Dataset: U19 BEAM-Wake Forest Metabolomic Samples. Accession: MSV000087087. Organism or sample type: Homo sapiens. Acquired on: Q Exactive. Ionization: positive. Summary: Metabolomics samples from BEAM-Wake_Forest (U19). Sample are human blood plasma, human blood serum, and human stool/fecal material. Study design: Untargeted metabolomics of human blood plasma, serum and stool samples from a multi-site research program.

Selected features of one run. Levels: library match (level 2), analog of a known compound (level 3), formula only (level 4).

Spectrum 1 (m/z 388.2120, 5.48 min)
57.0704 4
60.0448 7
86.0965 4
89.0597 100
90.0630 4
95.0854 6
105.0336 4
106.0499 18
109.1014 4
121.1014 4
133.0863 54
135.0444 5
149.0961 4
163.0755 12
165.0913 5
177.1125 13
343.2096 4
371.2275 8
Ion formula probably C22H30NO5+.
Assigned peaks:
- 165.0913: C10H13O2+
- 163.0755: C10H11O2+
- 135.0444: C8H7O2+
- 121.1014: C9H13+
- 109.1014: C8H13+
- 106.0499: C3H8NO3+
- 95.0854: C7H11+
- 60.0448: C2H6NO+
- 57.0704: C4H9+

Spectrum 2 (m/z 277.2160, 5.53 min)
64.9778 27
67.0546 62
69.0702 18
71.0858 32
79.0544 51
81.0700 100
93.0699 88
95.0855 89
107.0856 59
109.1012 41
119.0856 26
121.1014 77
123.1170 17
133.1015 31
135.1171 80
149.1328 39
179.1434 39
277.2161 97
Ion formula C18H29O2+; adduct and structure open.
Assigned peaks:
- 277.2161: C18H29O2+ precursor
- 179.1434: C12H19O+
- 149.1328: C11H17+
- 135.1171: C10H15+
- 133.1015: C10H13+
- 123.1170: C9H15+
- 121.1014: C9H13+
- 119.0856: C9H11+
- 109.1012: C8H13+
- 107.0856: C8H11+
- 95.0855: C7H11+
- 93.0699: C7H9+
- 81.0700: C6H9+
- 79.0544: C6H7+
- 71.0858: C5H11+
- 69.0702: C5H9+
- 67.0546: C5H7+

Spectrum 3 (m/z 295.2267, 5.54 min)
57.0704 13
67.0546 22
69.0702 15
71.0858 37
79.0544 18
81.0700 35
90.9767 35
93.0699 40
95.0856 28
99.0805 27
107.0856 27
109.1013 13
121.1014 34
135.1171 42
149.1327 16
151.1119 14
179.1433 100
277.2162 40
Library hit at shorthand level: FA 18:3;O | C18H30O3 | [M+H]+. Only the carbons, unsaturation and extra oxygens of the chain are known. Compound class: fatty acid.
Assigned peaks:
- 277.2162: C18H29O2+
- 179.1433: C12H19O+
- 151.1119: C10H15O+
- 149.1327: C11H17+
- 135.1171: C10H15+
- 121.1014: C9H13+
- 109.1013: C8H13+
- 107.0856: C8H11+
- 99.0805: C6H11O+
- 95.0856: C7H11+
- 93.0699: C7H9+
- 81.0700: C6H9+
- 79.0544: C6H7+
- 71.0858: C5H11+
- 69.0702: C5H9+
- 67.0546: C5H7+

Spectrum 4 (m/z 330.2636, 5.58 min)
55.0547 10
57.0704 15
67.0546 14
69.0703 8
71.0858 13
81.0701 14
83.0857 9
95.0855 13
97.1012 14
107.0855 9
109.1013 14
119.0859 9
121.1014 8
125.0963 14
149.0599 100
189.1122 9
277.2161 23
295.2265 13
Ion formula C18H36NO4+; adduct and structure open.
Assigned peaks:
- 295.2265: C18H31O3+
- 277.2161: C18H29O2+
- 189.1122: C9H17O4+
- 149.0599: C9H9O2+
- 125.0963: C8H13O+
- 121.1014: C9H13+
- 119.0859: C9H11+
- 109.1013: C8H13+
- 107.0855: C8H11+
- 97.1012: C7H13+
- 95.0855: C7H11+
- 83.0857: C6H11+
- 81.0701: C6H9+
- 71.0858: C5H11+
- 69.0703: C5H9+
- 67.0546: C5H7+
- 57.0704: C4H9+
- 55.0547: C4H7+

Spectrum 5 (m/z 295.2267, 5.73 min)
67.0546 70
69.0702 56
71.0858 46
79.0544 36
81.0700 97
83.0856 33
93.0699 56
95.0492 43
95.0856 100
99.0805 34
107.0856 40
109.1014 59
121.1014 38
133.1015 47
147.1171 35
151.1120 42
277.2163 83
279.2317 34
Ion formula C18H31O3+; adduct and structure open.
Assigned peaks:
- 277.2163: C18H29O2+
- 151.1120: C10H15O+
- 147.1171: C11H15+
- 133.1015: C10H13+
- 121.1014: C9H13+
- 109.1014: C8H13+
- 107.0856: C8H11+
- 99.0805: C6H11O+
- 95.0856: C7H11+
- 95.0492: C6H7O+
- 93.0699: C7H9+
- 83.0856: C6H11+
- 81.0700: C6H9+
- 79.0544: C6H7+
- 71.0858: C5H11+
- 69.0702: C5H9+
- 67.0546: C5H7+

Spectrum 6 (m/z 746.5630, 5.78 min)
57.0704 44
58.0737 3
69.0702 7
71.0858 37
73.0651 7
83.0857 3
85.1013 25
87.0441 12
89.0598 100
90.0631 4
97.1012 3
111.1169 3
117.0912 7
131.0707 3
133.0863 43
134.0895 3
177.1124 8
Ion C37H80NO13+, likely [M+NH4]+ of C37H76O13; structure open.
Assigned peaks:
- 177.1124: C8H17O4+
- 133.0863: C6H13O3+
- 117.0912: C6H13O2+
- 89.0598: C4H9O2+
- 87.0441: C4H7O2+
- 85.1013: C6H13+
- 73.0651: C4H9O+
- 71.0858: C5H11+
- 69.0702: C5H9+
- 57.0704: C4H9+
Candidates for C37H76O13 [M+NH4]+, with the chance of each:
- 30% CCCCCCCCCCCCCOCCOCCOCCOCCOCCOCCOCCOCCOCCOCCOCCOCCO
- 6% CC(C)CCCCCCCCCCOCCOCCOCCOCCOCCOCCOCCOCCOCCOCCOCCOCCO
- 64% not listed

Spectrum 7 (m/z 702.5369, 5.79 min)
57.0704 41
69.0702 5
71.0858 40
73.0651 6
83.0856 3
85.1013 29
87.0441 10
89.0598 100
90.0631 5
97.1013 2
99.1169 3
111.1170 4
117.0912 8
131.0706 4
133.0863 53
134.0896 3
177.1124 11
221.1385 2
Ion C35H76NO12+, likely [M+NH4]+ of C35H72O12; structure open. Class: Organooxygen compounds.
Assigned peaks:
- 177.1124: C8H17O4+
- 133.0863: C6H13O3+
- 131.0706: C6H11O3+
- 117.0912: C6H13O2+
- 89.0598: C4H9O2+
- 87.0441: C4H7O2+
- 85.1013: C6H13+
- 73.0651: C4H9O+
- 71.0858: C5H11+
- 69.0702: C5H9+
- 57.0704: C4H9+
Candidates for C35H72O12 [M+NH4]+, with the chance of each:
- 30% CCCCCCCCCCCCCOCCOCCOCCOCCOCCOCCOCCOCCOCCOCCOCCO
- 8% CC(C)CCCCCCCCCCOCCOCCOCCOCCOCCOCCOCCOCCOCCOCCOCCO
- 62% not listed

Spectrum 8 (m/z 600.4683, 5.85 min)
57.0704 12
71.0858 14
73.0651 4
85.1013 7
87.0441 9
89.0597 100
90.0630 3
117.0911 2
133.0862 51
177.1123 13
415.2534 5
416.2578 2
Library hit: Polidocanol; C30H62O10; [M+NH4]+; CCCCCCCCCCCCOCCOCCOCCOCCOCCOCCOCCOCCOCCO. The spectrum does not place double bonds or branches.
Assigned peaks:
- 177.1123: C8H17O4+
- 133.0862: C6H13O3+
- 117.0911: C6H13O2+
- 89.0597: C4H9O2+
- 87.0441: C4H7O2+
- 85.1013: C6H13+
- 73.0651: C4H9O+
- 71.0858: C5H11+
- 57.0704: C4H9+

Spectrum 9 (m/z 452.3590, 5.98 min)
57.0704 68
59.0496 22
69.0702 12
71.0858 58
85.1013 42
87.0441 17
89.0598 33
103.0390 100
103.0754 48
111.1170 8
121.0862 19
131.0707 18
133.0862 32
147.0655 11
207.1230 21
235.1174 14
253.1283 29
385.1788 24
Ion C23H50NO7+, likely [M+NH4]+ of C23H46O7; structure open. Class: Carboxylic acids and derivatives.
Assigned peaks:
- 253.1283: C10H21O7+
- 235.1174: C10H19O6+
- 207.1230: C9H19O5+
- 147.0655: C6H11O4+
- 133.0862: C6H13O3+
- 131.0707: C6H11O3+
- 121.0862: C5H13O3+
- 111.1170: C8H15+
- 103.0754: C5H11O2+
- 103.0390: C4H7O3+
- 89.0598: C4H9O2+
- 87.0441: C4H7O2+
- 85.1013: C6H13+
- 71.0858: C5H11+
- 69.0702: C5H9+
- 59.0496: C3H7O+
- 57.0704: C4H9+
Candidates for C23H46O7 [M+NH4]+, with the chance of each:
- 30% CCCCCCCCCCCCCOCCOCCOCCOCCOCC(=O)O
- 18% CCCCCCCCCCCCCOC(=O)COCCOCCOCCOCCO
- 52% not listed

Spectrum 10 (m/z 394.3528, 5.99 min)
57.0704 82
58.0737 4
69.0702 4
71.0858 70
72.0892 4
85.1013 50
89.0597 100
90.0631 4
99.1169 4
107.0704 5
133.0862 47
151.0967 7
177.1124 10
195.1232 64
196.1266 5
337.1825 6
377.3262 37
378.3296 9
Ion C21H48NO5+, likely [M+NH4]+ of C21H44O5; structure open.
Assigned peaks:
- 377.3262: C21H45O5+
- 195.1232: C8H19O5+
- 151.0967: C6H15O4+
- 107.0704: C4H11O3+
- 85.1013: C6H13+
- 71.0858: C5H11+
- 57.0704: C4H9+
Candidates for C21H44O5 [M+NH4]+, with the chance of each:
- 30% 2-[2-[2-(2-tridecoxyethoxy)ethoxy]ethoxy]ethanol, CCCCCCCCCCCCCOCCOCCOCCOCCO
- 5% 2-[2-[2-[2-(11-methyldodecoxy)ethoxy]ethoxy]ethoxy]ethanol, CC(C)CCCCCCCCCCOCCOCCOCCOCCO
- 65% not listed

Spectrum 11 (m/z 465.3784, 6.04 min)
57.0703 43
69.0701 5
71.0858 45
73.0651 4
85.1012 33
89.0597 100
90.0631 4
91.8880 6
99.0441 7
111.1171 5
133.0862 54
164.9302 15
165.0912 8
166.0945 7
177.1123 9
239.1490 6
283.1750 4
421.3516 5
Ion C25H53O7+, likely [M+H]+ of C25H52O7; structure open. Class: Organooxygen compounds.
Assigned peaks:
- 421.3516: C23H49O6+
- 283.1750: C12H27O7+
- 239.1490: C10H23O6+
- 165.0912: C10H13O2+
- 111.1171: C8H15+
- 99.0441: C5H7O2+
- 85.1012: C6H13+
- 71.0858: C5H11+
- 69.0701: C5H9+
- 57.0703: C4H9+
Candidates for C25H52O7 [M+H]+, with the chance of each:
- 30% CCCCCCCCCCCCCOCCOCCOCCOCCOCCOCCO
- 12% CC(C)CCCCCCCCCCOCCOCCOCCOCCOCCOCCO
- 58% not listed

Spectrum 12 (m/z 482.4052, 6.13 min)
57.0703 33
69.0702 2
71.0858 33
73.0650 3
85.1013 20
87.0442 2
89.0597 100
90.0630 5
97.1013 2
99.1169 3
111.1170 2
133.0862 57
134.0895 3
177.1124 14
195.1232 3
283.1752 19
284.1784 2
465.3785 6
Ion C25H56NO7+, likely [M+NH4]+ of C25H52O7; structure open. Class: Organooxygen compounds.
Assigned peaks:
- 465.3785: C25H53O7+
- 283.1752: C12H27O7+
- 85.1013: C6H13+
- 71.0858: C5H11+
- 57.0703: C4H9+
Candidates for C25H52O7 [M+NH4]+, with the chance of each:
- 30% CCCCCCCCCCCCCOCCOCCOCCOCCOCCOCCO
- 11% CC(C)CCCCCCCCCCOCCOCCOCCOCCOCCOCCO
- 59% not listed

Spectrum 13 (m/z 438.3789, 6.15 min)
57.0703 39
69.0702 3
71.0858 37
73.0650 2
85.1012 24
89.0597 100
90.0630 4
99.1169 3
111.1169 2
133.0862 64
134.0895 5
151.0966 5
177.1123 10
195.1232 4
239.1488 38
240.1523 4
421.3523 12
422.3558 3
Ion C23H52NO6+, likely [M+NH4]+ of C23H48O6; structure open. Class: Organooxygen compounds.
Assigned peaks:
- 421.3523: C23H49O6+
- 239.1488: C10H23O6+
- 151.0966: C6H15O4+
- 85.1012: C6H13+
- 71.0858: C5H11+
- 57.0703: C4H9+
Candidates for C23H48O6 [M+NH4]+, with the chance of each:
- 30% 2-[2-[2-[2-(2-tridecoxyethoxy)ethoxy]ethoxy]ethoxy]ethanol, CCCCCCCCCCCCCOCCOCCOCCOCCOCCO
- 70% not listed

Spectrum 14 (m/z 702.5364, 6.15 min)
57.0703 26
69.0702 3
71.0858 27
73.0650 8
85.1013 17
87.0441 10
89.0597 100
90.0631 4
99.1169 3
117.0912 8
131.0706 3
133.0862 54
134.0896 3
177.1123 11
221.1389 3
Ion C35H76NO12+, likely [M+NH4]+ of C35H72O12; structure open. Class: Organooxygen compounds.
Assigned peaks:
- 177.1123: C8H17O4+
- 133.0862: C6H13O3+
- 117.0912: C6H13O2+
- 89.0597: C4H9O2+
- 87.0441: C4H7O2+
- 85.1013: C6H13+
- 73.0650: C4H9O+
- 71.0858: C5H11+
- 57.0703: C4H9+
Candidates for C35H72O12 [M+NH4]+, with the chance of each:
- 30% CCCCCCCCCCCCCOCCOCCOCCOCCOCCOCCOCCOCCOCCOCCOCCO
- 8% CC(C)CCCCCCCCCCOCCOCCOCCOCCOCCOCCOCCOCCOCCOCCOCCO
- 62% not listed

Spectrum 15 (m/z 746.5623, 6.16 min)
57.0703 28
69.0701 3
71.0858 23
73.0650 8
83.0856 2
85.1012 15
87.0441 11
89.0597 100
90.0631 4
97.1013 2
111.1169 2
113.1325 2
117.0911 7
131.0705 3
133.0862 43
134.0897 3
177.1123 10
Ion C37H80NO13+, likely [M+NH4]+ of C37H76O13; structure open. Class: Organooxygen compounds.
Assigned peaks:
- 177.1123: C8H17O4+
- 133.0862: C6H13O3+
- 117.0911: C6H13O2+
- 89.0597: C4H9O2+
- 87.0441: C4H7O2+
- 85.1012: C6H13+
- 73.0650: C4H9O+
- 71.0858: C5H11+
- 57.0703: C4H9+
Candidates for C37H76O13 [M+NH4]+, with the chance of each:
- 30% CCCCCCCCCCCCCOCCOCCOCCOCCOCCOCCOCCOCCOCCOCCOCCOCCO
- 6% CC(C)CCCCCCCCCCOCCOCCOCCOCCOCCOCCOCCOCCOCCOCCOCCOCCO
- 64% not listed

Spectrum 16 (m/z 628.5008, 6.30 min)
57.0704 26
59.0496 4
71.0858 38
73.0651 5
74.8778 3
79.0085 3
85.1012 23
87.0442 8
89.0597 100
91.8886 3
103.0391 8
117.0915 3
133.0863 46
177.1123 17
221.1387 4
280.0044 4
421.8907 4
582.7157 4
Ion C32H70NO10+, likely [M+NH4]+ of C32H66O10; structure open. Class: Organooxygen compounds.
Assigned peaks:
- 221.1387: C10H21O5+
- 177.1123: C8H17O4+
- 133.0863: C6H13O3+
- 103.0391: C4H7O3+
- 89.0597: C4H9O2+
- 87.0442: C4H7O2+
- 85.1012: C6H13+
- 73.0651: C4H9O+
- 71.0858: C5H11+
- 59.0496: C3H7O+
- 57.0704: C4H9+
Candidates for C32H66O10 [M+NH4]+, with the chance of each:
- 50% CCCCCCCCCCCCCCOCCOCCOCCOCCOCCOCCOCCOCCOCCO
- 50% not listed

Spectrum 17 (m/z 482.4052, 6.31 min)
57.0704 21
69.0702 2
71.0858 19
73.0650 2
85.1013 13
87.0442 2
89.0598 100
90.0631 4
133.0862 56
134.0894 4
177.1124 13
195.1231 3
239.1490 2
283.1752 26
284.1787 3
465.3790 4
Ion C25H56NO7+, likely [M+NH4]+ of C25H52O7; structure open. Class: Organooxygen compounds.
Assigned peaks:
- 283.1752: C12H27O7+
- 85.1013: C6H13+
- 71.0858: C5H11+
- 57.0704: C4H9+
Candidates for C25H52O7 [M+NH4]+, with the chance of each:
- 30% CCCCCCCCCCCCCOCCOCCOCCOCCOCCOCCO
- 11% CC(C)CCCCCCCCCCOCCOCCOCCOCCOCCOCCO
- 59% not listed

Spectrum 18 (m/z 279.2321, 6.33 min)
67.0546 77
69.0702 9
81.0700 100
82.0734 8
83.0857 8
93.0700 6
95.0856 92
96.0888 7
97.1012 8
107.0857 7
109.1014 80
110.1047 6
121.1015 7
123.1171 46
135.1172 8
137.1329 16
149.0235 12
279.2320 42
Ion formula C18H31O2+; adduct and structure open. Class: Fatty Acyls. Possibly formed in the source.
Assigned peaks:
- 279.2320: C18H31O2+ precursor
- 137.1329: C10H17+
- 135.1172: C10H15+
- 123.1171: C9H15+
- 121.1015: C9H13+
- 109.1014: C8H13+
- 107.0857: C8H11+
- 97.1012: C7H13+
- 95.0856: C7H11+
- 93.0700: C7H9+
- 83.0857: C6H11+
- 81.0700: C6H9+
- 69.0702: C5H9+
- 67.0546: C5H7+

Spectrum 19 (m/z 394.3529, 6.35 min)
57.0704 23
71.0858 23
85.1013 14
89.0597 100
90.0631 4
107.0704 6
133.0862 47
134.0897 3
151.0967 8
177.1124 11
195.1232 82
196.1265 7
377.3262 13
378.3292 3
Ion C21H48NO5+, likely [M+NH4]+ of C21H44O5; structure open. Class: Organooxygen compounds.
Assigned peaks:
- 377.3262: C21H45O5+
- 195.1232: C8H19O5+
- 151.0967: C6H15O4+
- 107.0704: C4H11O3+
- 85.1013: C6H13+
- 71.0858: C5H11+
- 57.0704: C4H9+
Candidates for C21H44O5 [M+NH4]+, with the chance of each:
- 30% 2-[2-[2-(2-tridecoxyethoxy)ethoxy]ethoxy]ethanol, CCCCCCCCCCCCCOCCOCCOCCOCCO
- 5% 2-[2-[2-[2-(11-methyldodecoxy)ethoxy]ethoxy]ethoxy]ethanol, CC(C)CCCCCCCCCCOCCOCCOCCOCCO
- 65% not listed

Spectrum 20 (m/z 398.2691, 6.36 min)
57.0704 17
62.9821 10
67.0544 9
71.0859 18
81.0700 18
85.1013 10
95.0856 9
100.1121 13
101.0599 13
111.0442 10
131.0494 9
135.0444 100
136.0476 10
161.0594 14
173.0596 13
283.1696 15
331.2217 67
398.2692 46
Ion C25H36NO3+, likely [M+H]+ of C25H35NO3; structure open. Class: Benzodioxoles.
Assigned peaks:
- 398.2692: C25H36NO3+ precursor
- 283.1696: C19H23O2+
- 173.0596: C11H9O2+
- 161.0594: C10H9O2+
- 135.0444: C8H7O2+
- 131.0494: C9H7O+
- 111.0442: C6H7O2+
- 101.0599: C5H9O2+
- 100.1121: C6H14N+
- 95.0856: C7H11+
- 85.1013: C6H13+
- 81.0700: C6H9+
- 71.0859: C5H11+
- 67.0544: C5H7+
- 57.0704: C4H9+
Candidates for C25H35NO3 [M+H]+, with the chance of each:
- 21% CC(C)CCNC(=O)C=CC=CCCCCCCC=Cc1ccc2c(c1)OCO2
- 3% CCC(C)CNC(=O)C=CC=CCCCCCCC=Cc1ccc2c(c1)OCO2 (in silico)
- 76% not listed

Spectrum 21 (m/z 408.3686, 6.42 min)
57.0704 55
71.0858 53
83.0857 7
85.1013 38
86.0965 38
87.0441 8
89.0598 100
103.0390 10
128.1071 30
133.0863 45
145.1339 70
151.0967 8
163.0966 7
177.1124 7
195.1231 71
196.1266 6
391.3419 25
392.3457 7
Ion formula C22H50NO5+; adduct and structure open.
Assigned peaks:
- 391.3419: C22H47O5+
- 195.1231: C8H19O5+
- 163.0966: C7H15O4+
- 151.0967: C6H15O4+
- 103.0390: C4H7O3+
- 87.0441: C4H7O2+
- 85.1013: C6H13+
- 83.0857: C6H11+
- 71.0858: C5H11+
- 57.0704: C4H9+

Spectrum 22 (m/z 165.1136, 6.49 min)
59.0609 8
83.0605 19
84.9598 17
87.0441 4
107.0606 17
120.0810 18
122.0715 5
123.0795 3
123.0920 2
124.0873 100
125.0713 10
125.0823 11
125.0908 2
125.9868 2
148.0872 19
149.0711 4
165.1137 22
Ion formula C8H13N4+; adduct and structure open.
Assigned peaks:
- 165.1137: C8H13N4+ precursor
- 148.0872: C8H10N3+
- 125.0823: C5H9N4+
- 124.0873: C6H10N3+
- 122.0715: C6H8N3+
- 107.0606: C6H7N2+
- 83.0605: C4H7N2+
- 59.0609: C2H7N2+

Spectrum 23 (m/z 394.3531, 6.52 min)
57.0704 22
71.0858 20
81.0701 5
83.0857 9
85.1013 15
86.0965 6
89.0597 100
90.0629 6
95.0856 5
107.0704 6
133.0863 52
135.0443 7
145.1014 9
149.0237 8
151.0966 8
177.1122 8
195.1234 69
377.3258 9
Ion C21H48NO5+, likely [M+NH4]+ of C21H44O5; structure open. Class: Organooxygen compounds.
Assigned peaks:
- 377.3258: C21H45O5+
- 195.1234: C8H19O5+
- 151.0966: C6H15O4+
- 145.1014: C11H13+
- 107.0704: C4H11O3+
- 95.0856: C7H11+
- 85.1013: C6H13+
- 83.0857: C6H11+
- 81.0701: C6H9+
- 71.0858: C5H11+
- 57.0704: C4H9+
Candidates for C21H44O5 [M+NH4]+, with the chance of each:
- 30% 2-[2-[2-(2-tridecoxyethoxy)ethoxy]ethoxy]ethanol, CCCCCCCCCCCCCOCCOCCOCCOCCO
- 5% 2-[2-[2-[2-(11-methyldodecoxy)ethoxy]ethoxy]ethoxy]ethanol, CC(C)CCCCCCCCCCOCCOCCOCCOCCO
- 65% not listed

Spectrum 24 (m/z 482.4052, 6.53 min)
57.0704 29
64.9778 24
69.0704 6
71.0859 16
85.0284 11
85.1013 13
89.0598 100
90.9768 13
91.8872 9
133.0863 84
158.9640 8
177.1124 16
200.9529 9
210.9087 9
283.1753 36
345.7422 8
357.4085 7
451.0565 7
Ion C25H56NO7+, likely [M+NH4]+ of C25H52O7; structure open. Class: Organooxygen compounds.
Assigned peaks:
- 283.1753: C12H27O7+
- 85.1013: C6H13+
- 85.0284: C4H5O2+
- 71.0859: C5H11+
- 69.0704: C5H9+
- 57.0704: C4H9+
Candidates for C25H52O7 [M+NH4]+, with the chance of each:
- 30% CCCCCCCCCCCCCOCCOCCOCCOCCOCCOCCO
- 11% CC(C)CCCCCCCCCCOCCOCCOCCOCCOCCOCCO
- 59% not listed

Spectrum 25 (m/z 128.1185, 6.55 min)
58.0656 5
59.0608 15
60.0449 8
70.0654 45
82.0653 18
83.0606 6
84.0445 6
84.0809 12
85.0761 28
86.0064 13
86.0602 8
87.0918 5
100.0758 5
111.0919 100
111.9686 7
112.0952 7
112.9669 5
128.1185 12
Ion C6H14N3+, likely [M+H]+ of C6H13N3; structure open.
Assigned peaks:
- 128.1185: C6H14N3+ precursor
- 111.0919: C6H11N2+
- 87.0918: C4H11N2+
- 85.0761: C4H9N2+
- 84.0809: C5H10N+
- 83.0606: C4H7N2+
- 82.0653: C5H8N+
- 70.0654: C4H8N+
- 59.0608: C2H7N2+
- 58.0656: C3H8N+

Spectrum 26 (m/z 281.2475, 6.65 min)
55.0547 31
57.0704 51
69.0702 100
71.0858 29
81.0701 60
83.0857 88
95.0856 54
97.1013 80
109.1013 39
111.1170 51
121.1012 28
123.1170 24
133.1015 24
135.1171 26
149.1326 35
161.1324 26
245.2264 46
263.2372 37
Ion formula C18H33O2+; adduct and structure open. Class: Fatty Acyls.
Assigned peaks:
- 263.2372: C18H31O+
- 245.2264: C18H29+
- 149.1326: C11H17+
- 135.1171: C10H15+
- 133.1015: C10H13+
- 123.1170: C9H15+
- 121.1012: C9H13+
- 111.1170: C8H15+
- 109.1013: C8H13+
- 97.1013: C7H13+
- 95.0856: C7H11+
- 83.0857: C6H11+
- 81.0701: C6H9+
- 71.0858: C5H11+
- 69.0702: C5H9+
- 57.0704: C4H9+
- 55.0547: C4H7+

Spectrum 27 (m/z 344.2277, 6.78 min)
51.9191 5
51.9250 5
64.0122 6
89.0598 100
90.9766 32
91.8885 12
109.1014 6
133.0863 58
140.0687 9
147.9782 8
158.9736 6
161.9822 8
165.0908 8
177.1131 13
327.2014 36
[M+NH4]+ of C14H30O8: heptaethylene glycol, OCCOCCOCCOCCOCCOCCOCCO, or an isomer much like it. Class: Organooxygen compounds.
Assigned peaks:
- 327.2014: C14H31O8+
- 177.1131: C8H17O4+
- 165.0908: C10H13O2+
- 133.0863: C6H13O3+
- 109.1014: C8H13+
- 89.0598: C4H9O2+
Candidates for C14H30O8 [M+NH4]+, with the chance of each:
- 45% heptaethylene glycol, OCCOCCOCCOCCOCCOCCOCCO
- 55% not listed

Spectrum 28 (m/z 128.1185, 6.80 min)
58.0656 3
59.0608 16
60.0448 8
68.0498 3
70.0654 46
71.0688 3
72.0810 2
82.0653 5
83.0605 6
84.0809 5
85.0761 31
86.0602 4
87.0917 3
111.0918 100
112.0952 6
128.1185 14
Ion formula C6H14N3+; adduct and structure open.
Assigned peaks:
- 128.1185: C6H14N3+ precursor
- 111.0918: C6H11N2+
- 85.0761: C4H9N2+
- 84.0809: C5H10N+
- 83.0605: C4H7N2+
- 82.0653: C5H8N+
- 70.0654: C4H8N+
- 59.0608: C2H7N2+
Candidates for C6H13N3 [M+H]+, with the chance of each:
- 10% 2-(2-methyl-4,5-dihydroimidazol-1-yl)ethanamine, CC1=NCCN1CCN
- 90% not listed

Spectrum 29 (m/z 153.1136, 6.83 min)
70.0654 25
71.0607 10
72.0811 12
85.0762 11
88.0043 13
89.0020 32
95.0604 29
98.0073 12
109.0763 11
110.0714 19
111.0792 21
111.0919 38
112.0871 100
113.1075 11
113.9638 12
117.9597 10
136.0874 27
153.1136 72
Ion formula C7H13N4+; adduct and structure open.
Assigned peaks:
- 153.1136: C7H13N4+ precursor
- 136.0874: C7H10N3+
- 113.1075: C6H13N2+
- 112.0871: C5H10N3+
- 111.0919: C6H11N2+
- 110.0714: C5H8N3+
- 109.0763: C6H9N2+
- 95.0604: C5H7N2+
- 85.0762: C4H9N2+
- 72.0811: C4H10N+
- 71.0607: C3H7N2+
- 70.0654: C4H8N+
